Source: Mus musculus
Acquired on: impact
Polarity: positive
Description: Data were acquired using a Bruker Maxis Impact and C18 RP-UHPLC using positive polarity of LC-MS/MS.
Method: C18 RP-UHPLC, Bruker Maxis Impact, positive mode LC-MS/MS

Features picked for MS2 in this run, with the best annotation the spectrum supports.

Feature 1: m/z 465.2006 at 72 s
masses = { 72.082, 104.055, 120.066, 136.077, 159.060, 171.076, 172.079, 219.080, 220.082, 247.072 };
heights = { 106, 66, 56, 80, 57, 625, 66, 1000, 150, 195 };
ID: The ion is C18H33N4O8S+.
Fragment ions: m/z 120.066 C4H10NO3+ | m/z 171.076 C7H11N2O3+ | m/z 247.072 C12H11N2O4+

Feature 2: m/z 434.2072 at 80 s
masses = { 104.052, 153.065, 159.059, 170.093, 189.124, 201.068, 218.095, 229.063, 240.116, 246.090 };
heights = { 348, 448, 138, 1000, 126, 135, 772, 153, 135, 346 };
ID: Likely formula C17H31N5O6S ([M+H]+, ion C17H32N5O6S+).
Possible structures for C17H31N5O6S [M+H]+ (probability): CSCCC(NC(=O)C(N)CC(N)=O)C(=O)NC(C(=O)NC(C)C(=O)O)C(C)C (in silico) (0.18) | something else (0.82)
Fragment ions: m/z 104.052 C4H10NS+ | m/z 153.065 C7H9N2O2+ | m/z 159.059 C6H11N2OS+ | m/z 170.093 C7H12N3O2+ | m/z 189.124 C8H17N2O3+ | m/z 201.068 C8H13N2O2S+ | m/z 218.095 C8H16N3O2S+ | m/z 240.116 C11H18N3OS+ (loss of C6H14N2O5) | m/z 246.090 C9H16N3O3S+ (loss of C8H16N2O3)

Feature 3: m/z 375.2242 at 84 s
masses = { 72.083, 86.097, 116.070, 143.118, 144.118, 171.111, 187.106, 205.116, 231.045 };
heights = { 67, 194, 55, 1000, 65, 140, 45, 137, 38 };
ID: Likely formula C16H30N4O6 ([M+H]+, ion C16H31N4O6+). Class: Polypeptides.
Fragment ions: m/z 86.097 C5H12N+ | m/z 116.070 C5H10NO2+ | m/z 143.118 C7H15N2O+ | m/z 187.106 C8H15N2O3+ (loss of C8H16N2O3)

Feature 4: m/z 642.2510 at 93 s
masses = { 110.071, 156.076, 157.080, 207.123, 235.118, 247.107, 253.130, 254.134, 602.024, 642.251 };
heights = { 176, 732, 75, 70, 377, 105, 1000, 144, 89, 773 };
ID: Likely formula C29H35N7O10 ([M+H]+, ion C29H36N7O10+).
Possible structures for C29H35N7O10 [M+H]+ (probability): O=C(O)CC(NC(=O)C(Cc1ccc(O)cc1)NC(=O)C1CCC(=O)N1)C(=O)N1CCCC1C(=O)NC(Cc1cnc[nH]1)C(=O)O (in silico) (0.22) | something else (0.78)
Fragment ions: m/z 110.071 C5H8N3+ | m/z 156.076 C6H10N3O2+ | m/z 235.118 C11H15N4O2+ | m/z 247.107 C13H15N2O3+ | m/z 642.251 C29H36N7O10+ precursor

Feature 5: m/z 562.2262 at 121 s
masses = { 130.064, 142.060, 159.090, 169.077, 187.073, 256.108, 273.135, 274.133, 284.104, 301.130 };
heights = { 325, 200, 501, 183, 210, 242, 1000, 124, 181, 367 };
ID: Likely formula C24H31N7O9 ([M+H]+, ion C24H32N7O9+). Class: Polypeptides.
Possible structures for C24H31N7O9 [M+H]+ (probability): NC(=O)CC(N)C(=O)NC(Cc1c[nH]c2ccccc12)C(=O)NCC(=O)NC(CCC(=O)O)C(=O)NCC(=O)O (in silico) (0.22) | something else (0.78)
Fragment ions: m/z 130.064 C9H8N+ | m/z 142.060 C5H8N3O2+ | m/z 169.077 C11H9N2+ | m/z 187.073 C8H7N6+ | m/z 256.108 C14H14N3O2+ | m/z 273.135 C16H19NO3+• | m/z 274.133 C18H16N3+ | m/z 284.104 C17H16O4+• | m/z 301.130 C17H19NO4+•

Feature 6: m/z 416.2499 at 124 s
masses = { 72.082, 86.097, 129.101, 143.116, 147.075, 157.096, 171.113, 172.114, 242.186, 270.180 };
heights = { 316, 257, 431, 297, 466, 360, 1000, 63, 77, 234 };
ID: Likely formula C18H33N5O6 ([M+H]+, ion C18H34N5O6+).
Possible structures for C18H33N5O6 [M+H]+ (probability): CCC(C)C(N)C(=O)NCC(=O)NC(C(=O)NC(C)C(=O)NCC(=O)O)C(C)C (0.19) | CC(C)CC(N)C(=O)NCC(=O)NC(C(=O)NC(C)C(=O)NCC(=O)O)C(C)C (in silico) (0.16) | something else (0.65)
Fragment ions: m/z 86.097 C5H12N+ | m/z 129.101 C6H13N2O+ | m/z 171.113 C8H15N2O2+ | m/z 242.186 C12H24N3O2+ (loss of C6H10N2O4) | m/z 270.180 C13H24N3O3+ (loss of C5H10N2O3)

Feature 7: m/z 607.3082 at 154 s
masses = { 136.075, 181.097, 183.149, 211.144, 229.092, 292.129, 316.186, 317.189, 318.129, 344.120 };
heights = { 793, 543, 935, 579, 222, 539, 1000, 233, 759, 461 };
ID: Likely formula C28H42N6O9 ([M+H]+, ion C28H43N6O9+). Class: Polypeptides.
Possible structures for C28H42N6O9 [M+H]+ (probability): CC(C)CC(NC(=O)C1CCCN1C(=O)C(CCC(N)=O)NC(=O)C(N)Cc1ccc(O)cc1)C(=O)NC(CO)C(=O)O (in silico) (0.08) | CCC(C)C(NC(=O)C1CCCN1C(=O)C(CCC(N)=O)NC(=O)C(N)Cc1ccc(O)cc1)C(=O)NC(CO)C(=O)O (in silico) (0.05) | something else (0.87)
Fragment ions: m/z 136.075 C8H10NO+ | m/z 181.097 C9H13N2O2+ | m/z 183.149 C10H19N2O+ | m/z 211.144 C11H19N2O2+ | m/z 292.129 C14H18N3O4+ | m/z 316.186 C14H26N3O5+ | m/z 318.129 C12H20N3O7+ | m/z 344.120 C12H18N5O7+

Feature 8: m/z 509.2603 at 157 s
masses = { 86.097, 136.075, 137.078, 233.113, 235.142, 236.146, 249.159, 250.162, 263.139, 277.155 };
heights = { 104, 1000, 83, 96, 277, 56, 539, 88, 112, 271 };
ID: Likely formula C24H36N4O8 ([M+H]+, ion C24H37N4O8+). Class: Polypeptides.
Fragment ions: m/z 86.097 C5H12N+ | m/z 136.075 C8H10NO+ | m/z 233.113 C9H17N2O5+ | m/z 249.159 C14H21N2O2+ | m/z 263.139 C14H19N2O3+ | m/z 277.155 C15H21N2O3+

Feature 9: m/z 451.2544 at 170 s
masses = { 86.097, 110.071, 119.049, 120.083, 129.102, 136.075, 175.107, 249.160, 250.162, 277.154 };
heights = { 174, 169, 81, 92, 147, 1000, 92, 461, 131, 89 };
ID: Likely formula C22H34N4O6 ([M+H]+, ion C22H35N4O6+). Class: Polypeptides.
Possible structures for C22H34N4O6 [M+H]+ (probability): CC(C)CC(NC(=O)C(N)Cc1ccc(O)cc1)C(=O)NCC(=O)NC(C(=O)O)C(C)C (in silico) (0.08) | CCC(C)C(NC(=O)C(N)Cc1ccc(O)cc1)C(=O)NCC(=O)NC(C(=O)O)C(C)C (in silico) (0.04) | something else (0.88)
Fragment ions: m/z 86.097 C5H12N+ | m/z 110.071 C5H8N3+ | m/z 119.049 C8H7O+ | m/z 129.102 C6H13N2O+ | m/z 136.075 C8H10NO+ | m/z 175.107 C7H15N2O3+ | m/z 249.160 C14H21N2O2+ | m/z 277.154 C15H21N2O3+ (loss of C7H14N2O3)

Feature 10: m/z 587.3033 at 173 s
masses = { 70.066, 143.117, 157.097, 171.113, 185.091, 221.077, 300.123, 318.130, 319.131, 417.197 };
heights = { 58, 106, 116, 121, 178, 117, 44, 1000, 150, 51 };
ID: Likely formula C25H42N6O10 ([M+H]+, ion C25H43N6O10+). Class: Carboxylic acids and derivatives.
Possible structures for C25H42N6O10 [M+H]+ (probability): CC(C)CC(NC(=O)CN)C(=O)NC(C(=O)N1CCCC1C(=O)NC(CO)C(=O)NC(CC(=O)O)C(=O)O)C(C)C (in silico) (0.11) | something else (0.89)
Fragment ions: m/z 143.117 C7H15N2O+ | m/z 157.097 C7H13N2O2+ | m/z 171.113 C8H15N2O2+ | m/z 300.123 C17H18NO4+ | m/z 318.130 C12H20N3O7+ | m/z 417.197 C17H29N4O8+ (loss of C8H14N2O2)

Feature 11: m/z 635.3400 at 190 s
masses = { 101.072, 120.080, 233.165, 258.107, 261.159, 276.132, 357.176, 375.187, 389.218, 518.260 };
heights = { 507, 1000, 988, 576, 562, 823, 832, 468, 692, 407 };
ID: Likely formula C30H46N6O9 ([M+H]+, ion C30H47N6O9+). Class: Carboxylic acids and derivatives.
Possible structures for C30H46N6O9 [M+H]+ (probability): CCC(C)C(N)C(=O)NC(Cc1ccccc1)C(=O)NC(CCC(N)=O)C(=O)NC(CCC(=O)O)C(=O)NC(C(=O)O)C(C)C (in silico) (0.22) | something else (0.78)
Fragment ions: m/z 120.080 C8H10N+ | m/z 233.165 C14H21N2O+ | m/z 258.107 C10H16N3O5+ | m/z 261.159 C15H21N2O2+ | m/z 276.132 C12H16N6O2+• | m/z 357.176 C15H25N4O6+ | m/z 375.187 C15H27N4O7+ | m/z 518.260 C25H36N5O7+ (loss of C5H11NO2)

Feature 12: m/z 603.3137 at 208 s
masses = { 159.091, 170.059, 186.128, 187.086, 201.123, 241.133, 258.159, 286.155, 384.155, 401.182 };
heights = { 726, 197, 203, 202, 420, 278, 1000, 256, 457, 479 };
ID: Likely formula C29H42N6O8 ([M+H]+, ion C29H43N6O8+).
Possible structures for C29H42N6O8 [M+H]+ (probability): CCC(C)C(NC(=O)C(CC(=O)O)NC(=O)C(NC(=O)C(N)Cc1c[nH]c2ccccc12)C(C)C)C(=O)NC(C)C(=O)O (in silico) (0.08) | CC(C)CC(NC(=O)C(CC(=O)O)NC(=O)C(NC(=O)C(N)Cc1c[nH]c2ccccc12)C(C)C)C(=O)NC(C)C(=O)O (in silico) (0.07) | something else (0.85)
Fragment ions: m/z 159.091 C10H11N2+ | m/z 170.059 C11H8NO+ | m/z 186.128 C13H16N+ | m/z 187.086 C11H11N2O+ | m/z 201.123 C9H17N2O3+ | m/z 241.133 C15H17N2O+ | m/z 258.159 C15H20N3O+ | m/z 286.155 C16H20N3O2+ | m/z 384.155 C20H22N3O5+

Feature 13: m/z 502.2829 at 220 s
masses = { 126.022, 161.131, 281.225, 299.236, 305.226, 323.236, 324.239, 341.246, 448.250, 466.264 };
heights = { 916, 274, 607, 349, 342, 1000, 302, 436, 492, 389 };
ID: Likely formula C25H43NO7S ([M+H]+, ion C25H44NO7S+). Class: Steroids and steroid derivatives.
Possible structures for C25H43NO7S [M+H]+ (probability): CC(CC(=O)NCCS(=O)(=O)O)C1CCC2C3C(O)C(O)C4CC(O)CCC4(C)C3CCC12C (in silico) (0.21) | CC12CCC(O)CC1CC(O)C1C2CC(O)C2(C)C(CCCC(=O)NCCS(=O)(=O)O)CCC12 (0.05) | CC(CC(=O)NCCS(=O)(=O)O)C1CCC2C3C(O)CC4CC(O)CCC4(C)C3CC(O)C12C (0.03) | something else (0.71)
Fragment ions: m/z 126.022 C2H8NO3S+ | m/z 161.131 C12H17+ | m/z 299.236 C21H31O+ | m/z 305.226 C23H29+ (loss of C2H15NO7S) | m/z 323.236 C23H31O+ (loss of C2H13NO6S) | m/z 341.246 C23H33O2+ (loss of C2H11NO5S) | m/z 448.250 C25H38NO4S+ (loss of 3 H2O)

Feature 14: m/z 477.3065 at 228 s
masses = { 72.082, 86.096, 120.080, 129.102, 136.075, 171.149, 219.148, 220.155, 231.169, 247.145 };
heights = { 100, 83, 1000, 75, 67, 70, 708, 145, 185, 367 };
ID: The ion is C25H41N4O5+.
Fragment ions: m/z 86.096 C5H12N+ | m/z 120.080 C8H10N+ | m/z 129.102 C6H13N2O+ | m/z 136.075 C8H10NO+ | m/z 171.149 C9H19N2O+ | m/z 219.148 C13H19N2O+ | m/z 220.155 C10H22NO4+ | m/z 231.169 C11H23N2O3+

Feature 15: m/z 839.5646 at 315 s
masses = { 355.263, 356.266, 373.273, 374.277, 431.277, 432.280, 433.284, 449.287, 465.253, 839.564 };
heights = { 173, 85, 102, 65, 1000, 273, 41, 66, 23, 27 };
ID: The ion is C48H80NaO10+. Class: Steroids and steroid derivatives.
Fragment ions: m/z 355.263 C24H35O2+ | m/z 373.273 C24H37O3+ | m/z 431.277 C24H40NaO5+ | m/z 449.287 C24H42NaO6+ | m/z 839.564 C48H80NaO10+ precursor

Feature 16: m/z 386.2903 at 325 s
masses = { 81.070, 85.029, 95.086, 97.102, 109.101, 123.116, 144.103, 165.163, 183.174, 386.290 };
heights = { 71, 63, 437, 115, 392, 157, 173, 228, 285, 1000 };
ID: The ion is C21H40NO5+.
Fragment ions: m/z 81.070 C6H9+ | m/z 95.086 C7H11+ | m/z 109.101 C8H13+ | m/z 123.116 C9H15+ | m/z 165.163 C12H21+ | m/z 183.174 C12H23O+ | m/z 386.290 C21H40NO5+ precursor

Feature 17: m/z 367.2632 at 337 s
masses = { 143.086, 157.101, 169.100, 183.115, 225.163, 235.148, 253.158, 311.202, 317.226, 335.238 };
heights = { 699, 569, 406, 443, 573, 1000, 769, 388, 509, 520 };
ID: The ion is C25H35O2+. This ion alone may not settle the call.
Fragment ions: m/z 143.086 C11H11+ | m/z 157.101 C12H13+ | m/z 169.100 C13H13+ (loss of C12H22O2) | m/z 225.163 C17H21+ (loss of C8H14O2) | m/z 235.148 C18H19+ (loss of C7H16O2) | m/z 253.158 C18H21O+ (loss of C7H14O) | m/z 317.226 C24H29+ (loss of CH6O2)

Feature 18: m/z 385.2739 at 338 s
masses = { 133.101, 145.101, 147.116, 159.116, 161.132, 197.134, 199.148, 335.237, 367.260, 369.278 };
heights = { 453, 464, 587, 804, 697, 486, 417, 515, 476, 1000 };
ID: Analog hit: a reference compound | COC(=O)CCC(C)C1CC(O)C2C3C(O)CC4CC(O)CCC4(C)C3CCC12C | [M+H-2H2O]+ | delta -2.0157 | -H2. Ion formula C25H37O3+. Treat the relationship as a lead only.
Fragment ions: m/z 133.101 C10H13+ | m/z 145.101 C11H13+ | m/z 147.116 C11H15+ | m/z 159.116 C12H15+ | m/z 161.132 C12H17+ | m/z 199.148 C15H19+ (loss of C10H18O3) | m/z 335.237 C24H31O+ (loss of CH6O2)

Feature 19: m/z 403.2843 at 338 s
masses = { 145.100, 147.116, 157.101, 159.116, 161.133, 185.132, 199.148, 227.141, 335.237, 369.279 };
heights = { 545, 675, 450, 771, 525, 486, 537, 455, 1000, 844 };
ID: The ion is C25H39O4+.
Possible structures (probability): COC(=O)CCC(C)C1CCC2C3C(=O)CC4CC(O)CCC4(C)C3CC(O)C12C as [M+H-H2O]+ (0.38) | COC(=O)CCC(C)C1CC(O)C2C3C(O)CC4CC(O)CCC4(C)C3CC(O)C12C as [M+H-2H2O]+ (0.10) | something else (0.52)
Fragment ions: m/z 147.116 C11H15+ | m/z 157.101 C12H13+ | m/z 159.116 C12H15+ | m/z 161.133 C12H17+ | m/z 185.132 C14H17+ | m/z 199.148 C15H19+ | m/z 335.237 C24H31O+ (loss of CH8O3)

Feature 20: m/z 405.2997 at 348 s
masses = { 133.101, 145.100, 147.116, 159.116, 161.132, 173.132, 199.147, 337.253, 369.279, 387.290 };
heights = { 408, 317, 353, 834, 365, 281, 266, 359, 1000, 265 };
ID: The ion is C25H41O4+. Class: Steroids and steroid derivatives.
Fragment ions: m/z 133.101 C10H13+ | m/z 145.100 C11H13+ | m/z 147.116 C11H15+ | m/z 159.116 C12H15+ | m/z 161.132 C12H17+ | m/z 173.132 C13H17+ | m/z 199.147 C15H19+ | m/z 369.279 C25H37O2+ (loss of 2 H2O)

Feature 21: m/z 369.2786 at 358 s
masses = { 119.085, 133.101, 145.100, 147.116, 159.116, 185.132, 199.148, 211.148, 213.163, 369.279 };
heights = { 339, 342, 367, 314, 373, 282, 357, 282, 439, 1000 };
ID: The ion is C25H37O2+. Class: Steroids and steroid derivatives. Possibly formed in the source.
Fragment ions: m/z 119.085 C9H11+ | m/z 133.101 C10H13+ | m/z 145.100 C11H13+ | m/z 147.116 C11H15+ | m/z 159.116 C12H15+ | m/z 185.132 C14H17+ (loss of C11H20O2) | m/z 199.148 C15H19+ (loss of C10H18O2) | m/z 211.148 C16H19+ (loss of C9H18O2) | m/z 213.163 C16H21+ (loss of C9H16O2) | m/z 369.279 C25H37O2+ precursor

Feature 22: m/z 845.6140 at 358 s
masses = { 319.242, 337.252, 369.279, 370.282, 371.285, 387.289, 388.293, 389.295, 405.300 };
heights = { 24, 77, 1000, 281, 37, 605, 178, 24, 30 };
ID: The ion is C50H85O10+.
Possible structures for C25H42O5 [2M+H]+ (probability): Cholic Acid, Methyl Ester, COC(=O)CCC(C)C1CCC2C3C(O)CC4CC(O)CCC4(C)C3CC(O)C12C (0.30) | COC(=O)CCC(C)C1CC(O)C2C3C(O)CC4CC(O)CCC4(C)C3CCC12C (0.04) | COC(=O)CCC(C)C1CCC2C3CCC4(O)CC(O)CCC4(C)C3CC(O)C12C (0.03) | something else (0.63)
Fragment ions: m/z 337.252 C24H33O+ | m/z 369.279 C25H37O2+ | m/z 387.289 C25H39O3+

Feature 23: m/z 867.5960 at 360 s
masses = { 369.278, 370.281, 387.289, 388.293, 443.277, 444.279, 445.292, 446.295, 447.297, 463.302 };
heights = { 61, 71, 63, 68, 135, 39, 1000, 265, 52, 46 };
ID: The ion is C50H84NaO10+. Class: Steroids and steroid derivatives.
Fragment ions: m/z 369.278 C25H37O2+ | m/z 387.289 C25H39O3+ | m/z 443.277 C27H39O5+ | m/z 445.292 C25H42NaO5+ | m/z 463.302 C25H44NaO6+

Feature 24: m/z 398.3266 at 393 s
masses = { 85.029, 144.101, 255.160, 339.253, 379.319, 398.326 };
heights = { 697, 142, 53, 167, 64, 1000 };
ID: Level 3: CAR 16:1 | C23H43NO4 | [M+H]+.
Fragment ions: m/z 85.029 C4H5O2+ | m/z 144.101 C7H14NO2+ | m/z 339.253 C20H35O4+ (loss of C3H9N) | m/z 398.326 C23H44NO4+ precursor

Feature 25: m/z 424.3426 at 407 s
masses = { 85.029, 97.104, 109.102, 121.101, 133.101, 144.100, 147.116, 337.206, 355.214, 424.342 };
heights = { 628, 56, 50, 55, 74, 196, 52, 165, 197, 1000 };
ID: The ion is C25H46NO4+. Class: Fatty Acyls.
Fragment ions: m/z 85.029 C4H5O2+ | m/z 121.101 C9H13+ | m/z 133.101 C10H13+ | m/z 147.116 C11H15+ | m/z 424.342 C25H46NO4+ precursor

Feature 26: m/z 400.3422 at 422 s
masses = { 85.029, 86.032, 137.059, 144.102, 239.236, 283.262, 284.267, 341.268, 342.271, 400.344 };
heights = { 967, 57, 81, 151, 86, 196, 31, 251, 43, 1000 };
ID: [M+H]+ of CAR 16:0, C23H45NO4 (rule-based lipid annotation).
Fragment ions: m/z 137.059 C8H9O2+ | m/z 144.102 C7H14NO2+ | m/z 239.236 C16H31O+ (loss of C7H15NO3) | m/z 283.262 C18H35O2+ (loss of C5H11NO2) | m/z 341.268 C20H37O4+ (loss of C3H9N) | m/z 400.344 C23H46NO4+ precursor

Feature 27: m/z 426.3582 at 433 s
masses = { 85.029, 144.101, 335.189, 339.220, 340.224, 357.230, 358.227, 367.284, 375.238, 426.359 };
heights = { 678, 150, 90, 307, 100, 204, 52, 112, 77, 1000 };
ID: Level 3: CAR 18:1 | C25H47NO4 | [M+H]+.
Fragment ions: m/z 144.101 C7H14NO2+ | m/z 367.284 C22H39O4+ (loss of C3H9N) | m/z 426.359 C25H48NO4+ precursor
